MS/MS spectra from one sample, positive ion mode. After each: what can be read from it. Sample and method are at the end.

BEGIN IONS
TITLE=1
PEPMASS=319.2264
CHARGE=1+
69.0699 248 C5H9+
81.0699 214 C6H9+
91.0542 589 C7H7+
95.0853 275 C7H11+
107.0854 239 C8H11+
109.1012 439 C8H13+
123.1166 281 C9H15+
136.1120 231
147.1164 240 C11H15+
151.1116 270 C10H15O+
183.1741 567 C12H23O+
193.1222 195 C12H17O2+
199.1482 198 C15H19+
212.2370 288
255.2106 640 C19H27+ loss of CH2O2 + H2O
273.2209 999 C19H29O+ loss of CH2O2
301.2157 464 C20H29O2+ loss of H2O
319.2260 866 C20H31O3+ precursor
END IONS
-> The ion is C20H31O3+. (p = 1.00). Observed at 5.3 min.

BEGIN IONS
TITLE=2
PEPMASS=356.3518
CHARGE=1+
69.0699 38 C5H9+
81.0699 63 C6H9+
93.0699 38 C7H9+
95.0854 75 C7H11+
97.0648 60 C6H9O+
107.0853 47 C8H11+
109.1011 46 C8H13+
111.0802 46 C7H11O+
125.0963 37 C8H13O+
153.1271 80 C10H17O+
155.1429 128 C10H19O+
168.1017 44
171.1379 67 C10H19O2+
240.2320 156 C15H30NO+
254.2479 70 C16H32NO+
284.2948 79 C18H38NO+ loss of C4H8O
298.3102 77 C19H40NO+ loss of C3H6O
356.3519 999 C22H46NO2+ precursor
END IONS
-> Best ion formula, uncertain: C22H46NO2+. (p = 0.56). Observed at 5.3 min.

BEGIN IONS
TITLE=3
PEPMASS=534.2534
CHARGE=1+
55.0545 153 C4H7+
83.0854 345 C6H11+
97.1011 283 C7H13+
104.1070 174
111.0803 182 C7H11O+
125.0960 479 C8H13O+
129.0909 119 C7H13O2+
155.0701 348 C8H11O3+
173.0807 999 C8H13O4+
175.0964 235 C8H15O4+
184.0732 223 C9H12O4+•
189.1120 311 C9H17O4+
217.1427 132 C11H21O4+
245.1380 151 C12H21O5+
355.2113 143 C19H31O6+
373.2215 234 C19H33O7+
387.2374 143 C20H35O7+
517.2275 385 C24H37O12+ loss of NH3
END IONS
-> The ion is C24H40NO12+. Likely class: Carboxylic acids and derivatives. (p = 0.94). Observed at 5.3 min.

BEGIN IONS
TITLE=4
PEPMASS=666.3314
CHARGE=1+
55.0545 42 C4H7+
83.0490 52 C5H7O+
89.0596 40 C4H9O2+
97.1010 37
107.0856 42 C8H11+
111.0440 120 C6H7O2+
125.0959 69 C8H13O+
155.0701 999 C8H11O3+
156.0733 54
173.0807 252 C8H13O4+
189.1118 39
217.1067 344 C10H17O5+
227.1271 52 C12H19O4+
389.1815 53 C18H29O9+
433.2045 41
605.2792 54 C28H45O14+ loss of C2H7NO
649.3055 488 C30H49O15+ loss of NH3
650.3088 90
END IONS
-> Likely formula C30H48O15 ([M+NH4]+, ion C30H52NO15+). Likely class: Carboxylic acids and derivatives. (p = 0.93). Observed at 5.4 min.
Candidates for C30H48O15 [M+NH4]+, with the chance of each: 21% O=C1CCCCC(=O)OCCOCCOC(=O)CCCCC(=O)OCCOCCOC(=O)CCCCC(=O)OCCOCCO1 (in silico); 79% not listed

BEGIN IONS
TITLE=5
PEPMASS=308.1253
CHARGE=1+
71.0855 27
81.0699 34
85.0647 30
93.0699 37
95.0855 46 C7H11+
99.0439 32
99.0804 32
107.0854 39
109.0646 36
109.1011 29
159.0415 999 C8H8NaO2+
160.0448 46
163.1117 33
172.0730 88 C9H11NNaO+
205.1221 96 C13H17O2+
289.1796 75
291.1948 52
308.1255 362 C17H19NNaO3+ precursor
END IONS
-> Likely formula C17H19NO3 ([M+Na]+, ion C17H19NNaO3+). Another ion of the same compound would help confirm this. (p = 0.93). Observed at 5.2 min.

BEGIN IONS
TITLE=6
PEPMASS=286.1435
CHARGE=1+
113.0596 23
120.0807 211 C8H10N+
137.0596 999 C8H9O2+
138.0629 48
150.0912 362 C9H12NO+
162.0911 53 C10H12NO+
240.2319 250
241.2352 55
286.1435 106 C17H20NO3+ precursor
END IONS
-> Likely formula C17H19NO3 ([M+H]+, ion C17H20NO3+). (p = 1.00). Observed at 5.2 min.

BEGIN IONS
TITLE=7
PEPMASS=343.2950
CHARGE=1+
57.0701 36 C4H9+
59.0494 25
81.0698 27
83.0854 28
85.0283 51
91.0541 23
95.0853 37 C7H11+
105.0334 88
109.1009 21 C8H13+
163.0751 142
240.2318 999 C15H30NO+
241.2353 83
243.0990 22
291.1951 31
END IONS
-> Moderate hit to Lauramidopropyl betaine, CCCCCCCCCCCC(=O)NCCC[N+](C)(C)CC(=O)O; C19H39N2O3 as [M]+. The formula is firmer than the structure. Chain isomers are possible. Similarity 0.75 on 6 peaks. Observed at 5.3 min.

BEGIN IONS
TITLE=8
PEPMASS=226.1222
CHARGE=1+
81.0697 27
83.0855 29
91.0541 999 C7H7+
92.0574 28
95.0854 29
97.1011 39
99.0440 33
100.1119 39
107.0854 33
109.1010 47
123.0802 30
125.0958 48
148.0754 94 C9H10NO+ loss of C6H6
151.1115 27
167.0700 75
181.1008 96 C14H13+ loss of CH3NO
207.1374 39
226.1226 223 C15H16NO+ precursor
END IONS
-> The ion is C15H16NO+. (p = 1.00). Observed at 5.2 min.

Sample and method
Source given for the study: built environment
Mass spectrometer: Q Exactive
Study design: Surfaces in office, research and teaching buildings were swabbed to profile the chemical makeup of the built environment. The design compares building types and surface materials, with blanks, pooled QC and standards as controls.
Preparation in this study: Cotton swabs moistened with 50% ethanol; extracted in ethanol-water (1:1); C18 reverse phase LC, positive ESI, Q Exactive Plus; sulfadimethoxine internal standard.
This injection: setting: teaching building; material: metal surface swab; surface location: floor_addIfOfficeOrLab; extract: 50% ethanol; method: C18 positive ESI Q Exactive Plus
Data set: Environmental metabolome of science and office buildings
